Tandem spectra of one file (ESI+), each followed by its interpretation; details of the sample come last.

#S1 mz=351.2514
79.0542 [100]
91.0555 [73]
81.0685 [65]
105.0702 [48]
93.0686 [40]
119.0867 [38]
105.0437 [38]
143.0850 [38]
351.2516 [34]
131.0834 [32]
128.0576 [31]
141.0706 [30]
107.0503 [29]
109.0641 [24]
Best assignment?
Composition C21H35O4+; not identified further. Estimated probability 0.98. Retention time: 189 s.
Peak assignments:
79.0542 C6H7+
81.0685 C6H9+
91.0555 C7H7+
93.0686 C7H9+
105.0702 C8H9+
107.0503 C7H7O+
109.0641 C7H9O+
119.0867 C9H11+
131.0834 C10H11+
141.0706 C11H9+
143.0850 C11H11+
351.2516 C21H35O4+ (precursor)

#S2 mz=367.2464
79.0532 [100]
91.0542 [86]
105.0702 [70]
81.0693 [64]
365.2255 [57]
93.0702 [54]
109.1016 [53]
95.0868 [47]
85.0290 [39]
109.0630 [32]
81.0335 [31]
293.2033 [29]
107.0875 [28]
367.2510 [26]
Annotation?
Composition C21H35O5+; not identified further. Estimated probability 0.99. Retention time: 190 s.
Peak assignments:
79.0532 C6H7+
81.0335 C5H5O+
81.0693 C6H9+
85.0290 C4H5O2+
91.0542 C7H7+
93.0702 C7H9+
95.0868 C7H11+
105.0702 C8H9+
109.0630 C7H9O+
109.1016 C8H13+
367.2510 C21H35O5+ (precursor)

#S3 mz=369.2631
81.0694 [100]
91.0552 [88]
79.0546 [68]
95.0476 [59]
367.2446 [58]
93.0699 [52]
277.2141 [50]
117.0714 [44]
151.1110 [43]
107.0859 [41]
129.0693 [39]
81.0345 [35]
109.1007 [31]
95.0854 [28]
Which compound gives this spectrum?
Composition C21H37O5+; not identified further. Estimated probability 1.00. Retention time: 185 s.
Peak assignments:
79.0546 C6H7+
81.0345 C5H5O+
81.0694 C6H9+
91.0552 C7H7+
93.0699 C7H9+
95.0476 C6H7O+
95.0854 C7H11+
107.0859 C8H11+
109.1007 C8H13+
117.0714 C9H9+
129.0693 C10H9+
151.1110 C10H15O+
277.2141 C18H29O2+ (loss of C3H8O3)

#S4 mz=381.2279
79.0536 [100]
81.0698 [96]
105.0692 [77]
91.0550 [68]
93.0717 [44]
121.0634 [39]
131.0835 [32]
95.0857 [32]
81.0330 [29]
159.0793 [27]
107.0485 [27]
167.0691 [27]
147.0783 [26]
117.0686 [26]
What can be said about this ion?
Composition C21H33O6+; not identified further. Estimated probability 0.97. Retention time: 176 s.
Peak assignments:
79.0536 C6H7+
81.0330 C5H5O+
81.0698 C6H9+
91.0550 C7H7+
95.0857 C7H11+
105.0692 C8H9+
107.0485 C7H7O+
117.0686 C9H9+
121.0634 C8H9O+
131.0835 C10H11+
147.0783 C10H11O+
159.0793 C11H11O+
167.0691 C9H11O3+

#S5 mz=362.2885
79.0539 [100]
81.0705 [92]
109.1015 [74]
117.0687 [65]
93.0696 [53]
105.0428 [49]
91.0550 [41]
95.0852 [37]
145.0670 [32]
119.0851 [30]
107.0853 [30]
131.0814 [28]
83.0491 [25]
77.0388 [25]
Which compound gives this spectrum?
Composition C19H40NO5+; not identified further. Estimated probability 0.98. Retention time: 183 s.
Peak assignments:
77.0388 C6H5+
79.0539 C6H7+
81.0705 C6H9+
83.0491 C5H7O+
91.0550 C7H7+
93.0696 C7H9+
95.0852 C7H11+
107.0853 C8H11+
109.1015 C8H13+
117.0687 C9H9+
119.0851 C9H11+

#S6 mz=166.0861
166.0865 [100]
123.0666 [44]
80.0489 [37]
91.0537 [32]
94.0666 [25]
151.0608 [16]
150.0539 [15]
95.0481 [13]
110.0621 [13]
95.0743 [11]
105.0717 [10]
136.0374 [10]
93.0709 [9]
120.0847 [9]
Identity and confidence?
Composition C9H12NO2+; not identified further. Estimated probability 0.99. Retention time: 166 s.
Peak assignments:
80.0489 C5H6N+ (loss of C4H6O2)
91.0537 C7H7+ (loss of C2H5NO2)
93.0709 C7H9+ (loss of C2H3NO2)
94.0666 C6H8N+ (loss of C3H4O2)
95.0481 C6H7O+ (loss of C3H5NO)
136.0374 C7H6NO2+ (loss of C2H6)
150.0539 C8H8NO2+ (loss of CH4)
166.0865 C9H12NO2+ (precursor)

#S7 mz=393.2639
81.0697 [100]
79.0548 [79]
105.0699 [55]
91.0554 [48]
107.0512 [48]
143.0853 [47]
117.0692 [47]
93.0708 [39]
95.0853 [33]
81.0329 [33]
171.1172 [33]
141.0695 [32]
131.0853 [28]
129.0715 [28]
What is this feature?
Ion formula probably C23H37O5+. Estimated probability 0.84. Retention time: 191 s.
Peak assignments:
79.0548 C6H7+
81.0329 C5H5O+
81.0697 C6H9+
91.0554 C7H7+
93.0708 C7H9+
95.0853 C7H11+
105.0699 C8H9+
117.0692 C9H9+
129.0715 C10H9+
131.0853 C10H11+
141.0695 C11H9+
143.0853 C11H11+
171.1172 C13H15+

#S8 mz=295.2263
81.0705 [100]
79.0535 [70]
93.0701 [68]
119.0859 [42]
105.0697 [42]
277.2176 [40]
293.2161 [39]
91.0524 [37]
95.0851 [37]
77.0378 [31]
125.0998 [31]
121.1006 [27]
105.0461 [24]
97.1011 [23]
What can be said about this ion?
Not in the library, but it fragments like 8-[3-oxo-2-[(E)-pent-2-enyl]cyclopenten-1-yl]octanoic acid (CCC=CCC1=C(CCCCCCCC(=O)O)CCC1=O) offset by +2.0157 = +H2. (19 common, 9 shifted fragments) That gives C18H30O3 ([M+H]+). The formula is firmer than the structure. Retention time: 196 s.
Peak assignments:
79.0535 C6H7+
81.0705 C6H9+
91.0524 C7H7+
93.0701 C7H9+
95.0851 C7H11+
97.1011 C7H13+
105.0697 C8H9+
119.0859 C9H11+
121.1006 C9H13+
277.2176 C18H29O2+ (loss of H2O)

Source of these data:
Organism: Mus musculus
Acquired on: maXis
This injection: health: chronic Trypanosoma cruzi infection (Chagas disease); material: heart tissue
Dataset: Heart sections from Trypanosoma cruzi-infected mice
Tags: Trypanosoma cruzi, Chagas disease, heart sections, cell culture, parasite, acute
